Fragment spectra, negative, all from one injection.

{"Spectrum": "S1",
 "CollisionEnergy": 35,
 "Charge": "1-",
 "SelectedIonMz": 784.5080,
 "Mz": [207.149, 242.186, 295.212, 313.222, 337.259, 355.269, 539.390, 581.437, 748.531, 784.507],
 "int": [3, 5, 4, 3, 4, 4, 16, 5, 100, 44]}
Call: Likely formula C39H71N7O7 ([M+Cl]-, ion C39H71ClN7O7-). Estimated probability 0.91. Elutes at 130 s.
Peaks:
- 242.186 C12H24N3O2-
- 748.531 C39H70N7O7- (HCl lost)
- 784.507 C39H71ClN7O7- (precursor)

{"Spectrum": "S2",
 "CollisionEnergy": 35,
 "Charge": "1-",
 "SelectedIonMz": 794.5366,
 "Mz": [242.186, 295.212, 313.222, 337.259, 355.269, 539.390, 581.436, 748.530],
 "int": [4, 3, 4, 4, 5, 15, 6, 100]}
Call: Ion formula C40H72N7O9-; adduct and structure open. Likely class: Carboxylic acids and derivatives. Estimated probability 0.98. Elutes at 129 s.
Peaks:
- 748.530 C39H70N7O7- (CH2O2 lost)

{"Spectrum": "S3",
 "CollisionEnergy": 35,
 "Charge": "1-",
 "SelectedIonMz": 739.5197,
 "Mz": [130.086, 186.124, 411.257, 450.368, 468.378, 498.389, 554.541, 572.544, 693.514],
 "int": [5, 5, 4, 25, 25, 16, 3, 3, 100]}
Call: Ion formula C39H71N4O9-; adduct and structure open. Estimated probability 0.99. Elutes at 135 s.
Peaks:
- 130.086 C6H12NO2-
- 186.124 C8H16N3O2-
- 450.368 C26H48N3O3-
- 693.514 C38H69N4O7- (CH2O2 lost)

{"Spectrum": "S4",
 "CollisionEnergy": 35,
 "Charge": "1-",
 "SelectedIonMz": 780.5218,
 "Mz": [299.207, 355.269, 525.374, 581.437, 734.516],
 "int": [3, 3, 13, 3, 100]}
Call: Ion formula C39H70N7O9-; adduct and structure open. Estimated probability 0.94. Elutes at 128 s.
Peaks:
- 734.516 C38H68N7O7- (CH2O2 lost)

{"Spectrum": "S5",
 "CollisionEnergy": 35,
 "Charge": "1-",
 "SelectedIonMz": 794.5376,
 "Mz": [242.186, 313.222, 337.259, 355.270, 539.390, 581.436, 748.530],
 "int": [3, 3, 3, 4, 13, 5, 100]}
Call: Ion formula C40H72N7O9-; adduct and structure open. Estimated probability 0.98. Elutes at 123 s.
Peaks:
- 748.530 C39H70N7O7- (CH2O2 lost)

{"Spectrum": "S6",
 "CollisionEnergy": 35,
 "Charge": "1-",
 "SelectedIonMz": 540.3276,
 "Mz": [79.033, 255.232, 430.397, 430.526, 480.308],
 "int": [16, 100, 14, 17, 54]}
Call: LPC 16:0, C24H50NO7P, [M+HCOO]-; lysophosphatidylcholine by its class-specific fragments. Branching and the place of the chain on the backbone are not determined. Elutes at 140 s.
Peaks:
- 255.232 C16H31O2-
- 480.308 C23H47NO7P- (C2H4O2 lost)

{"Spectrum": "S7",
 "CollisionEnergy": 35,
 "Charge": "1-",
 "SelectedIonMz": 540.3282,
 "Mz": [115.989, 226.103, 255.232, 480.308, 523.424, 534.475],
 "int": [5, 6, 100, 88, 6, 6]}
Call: Fragments are those of a lysophosphatidylcholine. Mass fits LPC 16:0, C24H50NO7P, as [M+HCOO]-. The spectrum gives chain length, not branching or attachment site. Elutes at 143 s.
Peaks:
- 255.232 C16H31O2-
- 480.308 C23H47NO7P- (C2H4O2 lost)

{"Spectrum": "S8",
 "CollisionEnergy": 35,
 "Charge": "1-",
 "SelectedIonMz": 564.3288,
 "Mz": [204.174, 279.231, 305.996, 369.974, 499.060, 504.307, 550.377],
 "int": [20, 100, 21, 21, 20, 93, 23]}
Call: [M+HCOO]- of LPC 18:2, C26H50NO7P (rule-based lipid annotation). Elutes at 133 s.
Peaks:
- 204.174 C14H22N-
- 279.231 C18H31O2-
- 504.307 C25H47NO7P- (C2H4O2 lost)

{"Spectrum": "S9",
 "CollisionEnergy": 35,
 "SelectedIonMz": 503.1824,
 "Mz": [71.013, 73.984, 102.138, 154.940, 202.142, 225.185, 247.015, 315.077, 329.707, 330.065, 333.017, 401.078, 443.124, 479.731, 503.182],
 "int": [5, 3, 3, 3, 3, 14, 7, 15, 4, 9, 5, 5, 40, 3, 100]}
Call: Unknown. Elutes at 153 s.

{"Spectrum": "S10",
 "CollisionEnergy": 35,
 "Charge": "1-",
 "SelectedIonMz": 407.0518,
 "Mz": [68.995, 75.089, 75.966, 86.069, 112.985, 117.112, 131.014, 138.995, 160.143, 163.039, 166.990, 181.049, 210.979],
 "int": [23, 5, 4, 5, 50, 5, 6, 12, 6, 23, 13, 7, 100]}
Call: Likely formula C19H17ClO8 ([M-H]-, ion C19H16ClO8-). Estimated probability 0.99. Elutes at 103 s.
Peaks:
- 138.995 C7H4ClO-
- 163.039 C9H7O3-
- 166.990 C8H4ClO2-
- 181.049 C9H9O4-
- 210.979 C9H4ClO4-
Chance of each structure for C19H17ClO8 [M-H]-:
- Chloroatranorin, COC(=O)c1c(C)cc(OC(=O)c2c(C)c(Cl)c(O)c(C=O)c2O)c(C)c1O: 0.30
- none of these: 0.70

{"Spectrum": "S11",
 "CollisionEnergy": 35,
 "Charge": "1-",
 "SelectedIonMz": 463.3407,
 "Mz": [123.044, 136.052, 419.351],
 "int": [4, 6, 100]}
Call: Ion formula C28H47O5-; adduct and structure open. Estimated probability 0.98. Elutes at 160 s.
Peaks:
- 123.044 C7H7O2-
- 419.351 C27H47O3- (CO2 lost)

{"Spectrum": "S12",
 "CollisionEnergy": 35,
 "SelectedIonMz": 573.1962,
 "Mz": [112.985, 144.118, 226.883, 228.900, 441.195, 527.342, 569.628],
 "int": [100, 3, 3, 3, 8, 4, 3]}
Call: Unknown. Elutes at 148 s.

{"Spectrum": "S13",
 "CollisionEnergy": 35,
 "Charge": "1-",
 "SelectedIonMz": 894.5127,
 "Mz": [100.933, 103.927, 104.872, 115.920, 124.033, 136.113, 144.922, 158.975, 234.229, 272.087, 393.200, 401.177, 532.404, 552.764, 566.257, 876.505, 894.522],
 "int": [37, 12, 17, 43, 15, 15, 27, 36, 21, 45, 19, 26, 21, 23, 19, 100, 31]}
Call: Ion formula C41H71F3N7O11-; adduct and structure open. Another ion of the same compound would help confirm this. Estimated probability 0.90. Elutes at 130 s.
Peaks:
- 158.975 C2HF2O6-
- 234.229 C10H28N5O-
- 876.505 C41H69F3N7O10- (H2O lost)
- 894.522 C41H71F3N7O11- (precursor)

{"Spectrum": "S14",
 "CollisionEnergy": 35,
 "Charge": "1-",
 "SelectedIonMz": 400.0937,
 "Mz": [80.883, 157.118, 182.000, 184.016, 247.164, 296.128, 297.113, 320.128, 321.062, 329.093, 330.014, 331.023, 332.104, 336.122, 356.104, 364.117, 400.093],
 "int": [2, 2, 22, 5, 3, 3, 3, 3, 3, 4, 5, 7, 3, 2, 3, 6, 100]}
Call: Likely formula C21H20ClNO5 ([M-H]-, ion C21H19ClNO5-). Estimated probability 0.97. Elutes at 111 s.
Peaks:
- 182.000 C8H5ClNO2-
- 184.016 C8H7ClNO2-
- 296.128 C18H18NO3-
- 297.113 C18H17O4-
- 320.128 C20H18NO3- (CHClO2 lost)
- 329.093 C19H18ClO3- (C2HNO2 lost)
- 330.014 C16H9ClNO5- (C5H10 lost)
- 336.122 C20H18NO4- (CHClO lost)
- 356.104 C20H19ClNO3- (CO2 lost)
- 364.117 C21H18NO5- (HCl lost)
- 400.093 C21H19ClNO5- (precursor)

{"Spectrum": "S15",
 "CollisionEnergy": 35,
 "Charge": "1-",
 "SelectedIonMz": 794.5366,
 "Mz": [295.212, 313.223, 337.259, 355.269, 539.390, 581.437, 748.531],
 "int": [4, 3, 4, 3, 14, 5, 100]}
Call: Ion formula C40H72N7O9-; adduct and structure open. Likely class: Carboxylic acids and derivatives. Estimated probability 0.98. Elutes at 132 s.
Peaks:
- 748.531 C39H70N7O7- (CH2O2 lost)

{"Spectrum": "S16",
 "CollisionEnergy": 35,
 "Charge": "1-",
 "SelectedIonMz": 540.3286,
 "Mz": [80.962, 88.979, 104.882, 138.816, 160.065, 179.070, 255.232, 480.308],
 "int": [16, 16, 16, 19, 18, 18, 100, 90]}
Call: lysophosphatidylcholine; LPC 16:0; C24H50NO7P; [M+HCOO]-. Elutes at 149 s.
Peaks:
- 179.070 C10H11O3-
- 255.232 C16H31O2-
- 480.308 C23H47NO7P- (C2H4O2 lost)

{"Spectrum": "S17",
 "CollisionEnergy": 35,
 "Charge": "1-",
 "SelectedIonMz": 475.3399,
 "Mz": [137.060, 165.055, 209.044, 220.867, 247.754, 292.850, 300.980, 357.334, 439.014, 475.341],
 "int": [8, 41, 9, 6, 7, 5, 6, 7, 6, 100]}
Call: Ion formula C29H47O5-; adduct and structure open. Estimated probability 0.99. Elutes at 162 s.
Peaks:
- 137.060 C8H9O2-
- 165.055 C9H9O3-
- 209.044 C10H9O5-
- 475.341 C29H47O5- (precursor)

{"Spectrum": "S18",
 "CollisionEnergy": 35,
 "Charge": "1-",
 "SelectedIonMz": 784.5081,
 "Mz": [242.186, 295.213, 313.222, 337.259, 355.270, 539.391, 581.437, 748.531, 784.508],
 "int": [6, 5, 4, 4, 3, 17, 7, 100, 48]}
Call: Likely formula C39H71N7O7 ([M+Cl]-, ion C39H71ClN7O7-). Estimated probability 0.91. Elutes at 134 s.
Peaks:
- 242.186 C12H24N3O2-
- 748.531 C39H70N7O7- (HCl lost)
- 784.508 C39H71ClN7O7- (precursor)

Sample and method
Sample origin: Homo sapiens
Mass spectrometer: Obitrap ID-X Tribrid
Time: 219 days post-mortem
Material: tibial bone
Clinical group: deceased body donor
Method: HILIC, negative ESI, metabolomics
Decomposition stage: Skeletonised
Dataset: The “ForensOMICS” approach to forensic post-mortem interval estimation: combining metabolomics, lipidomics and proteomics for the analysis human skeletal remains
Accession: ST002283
